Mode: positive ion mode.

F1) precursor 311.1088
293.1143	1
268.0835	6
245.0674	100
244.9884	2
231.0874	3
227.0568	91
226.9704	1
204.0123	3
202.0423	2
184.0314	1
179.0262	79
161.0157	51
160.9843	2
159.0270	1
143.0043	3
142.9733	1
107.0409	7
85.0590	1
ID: No confident match or formula. RT 0.7 min.

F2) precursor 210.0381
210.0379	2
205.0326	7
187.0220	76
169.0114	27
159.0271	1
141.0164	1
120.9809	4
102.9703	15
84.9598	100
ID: Unknown. RT 0.8 min.

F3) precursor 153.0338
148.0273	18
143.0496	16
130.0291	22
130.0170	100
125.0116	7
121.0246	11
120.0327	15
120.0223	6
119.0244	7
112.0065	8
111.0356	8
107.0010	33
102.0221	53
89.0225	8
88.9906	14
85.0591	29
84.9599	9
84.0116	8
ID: Unknown. RT 0.8 min.

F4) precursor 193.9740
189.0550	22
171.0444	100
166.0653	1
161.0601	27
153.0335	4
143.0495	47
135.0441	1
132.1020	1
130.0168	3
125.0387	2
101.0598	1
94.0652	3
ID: Not annotated. RT 0.6 min.

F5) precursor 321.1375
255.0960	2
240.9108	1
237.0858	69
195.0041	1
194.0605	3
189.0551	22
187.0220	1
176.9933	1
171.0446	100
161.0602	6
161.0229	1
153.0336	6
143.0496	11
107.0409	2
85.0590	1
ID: No annotation. RT 0.8 min.

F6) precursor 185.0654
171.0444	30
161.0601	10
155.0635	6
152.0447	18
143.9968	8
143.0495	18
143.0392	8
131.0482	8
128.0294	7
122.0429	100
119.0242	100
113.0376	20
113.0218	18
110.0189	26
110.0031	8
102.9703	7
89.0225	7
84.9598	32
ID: Unassigned. RT 0.7 min.

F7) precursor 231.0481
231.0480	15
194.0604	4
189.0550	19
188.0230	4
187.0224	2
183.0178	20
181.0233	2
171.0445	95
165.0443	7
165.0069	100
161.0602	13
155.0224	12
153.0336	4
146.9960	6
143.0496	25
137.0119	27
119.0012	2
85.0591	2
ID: Not annotated. RT 0.7 min.

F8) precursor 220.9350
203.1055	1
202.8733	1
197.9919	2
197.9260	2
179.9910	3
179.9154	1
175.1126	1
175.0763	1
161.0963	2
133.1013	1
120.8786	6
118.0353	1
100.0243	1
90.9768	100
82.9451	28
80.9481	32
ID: No confident match or formula. RT 0.6 min.

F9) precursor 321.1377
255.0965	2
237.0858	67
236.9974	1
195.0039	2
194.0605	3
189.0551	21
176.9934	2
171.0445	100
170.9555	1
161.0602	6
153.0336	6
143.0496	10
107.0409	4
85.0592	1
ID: Unassigned. RT 0.7 min.

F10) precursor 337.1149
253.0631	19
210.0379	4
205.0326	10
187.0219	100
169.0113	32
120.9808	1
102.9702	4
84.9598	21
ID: Unknown. RT 0.7 min.

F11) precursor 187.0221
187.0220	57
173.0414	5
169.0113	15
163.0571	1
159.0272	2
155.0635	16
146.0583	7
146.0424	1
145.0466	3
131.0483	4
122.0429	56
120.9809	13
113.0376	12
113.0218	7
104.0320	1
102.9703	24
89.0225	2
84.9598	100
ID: Unknown. RT 0.8 min.

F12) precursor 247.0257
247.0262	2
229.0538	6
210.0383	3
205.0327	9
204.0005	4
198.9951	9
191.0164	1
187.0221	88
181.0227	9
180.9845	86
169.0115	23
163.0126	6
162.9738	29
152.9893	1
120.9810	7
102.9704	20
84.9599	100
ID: Unknown. RT 0.8 min.

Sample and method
Source given for the study: environmental samples
Mass spectrometer: Q Exactive
Preparation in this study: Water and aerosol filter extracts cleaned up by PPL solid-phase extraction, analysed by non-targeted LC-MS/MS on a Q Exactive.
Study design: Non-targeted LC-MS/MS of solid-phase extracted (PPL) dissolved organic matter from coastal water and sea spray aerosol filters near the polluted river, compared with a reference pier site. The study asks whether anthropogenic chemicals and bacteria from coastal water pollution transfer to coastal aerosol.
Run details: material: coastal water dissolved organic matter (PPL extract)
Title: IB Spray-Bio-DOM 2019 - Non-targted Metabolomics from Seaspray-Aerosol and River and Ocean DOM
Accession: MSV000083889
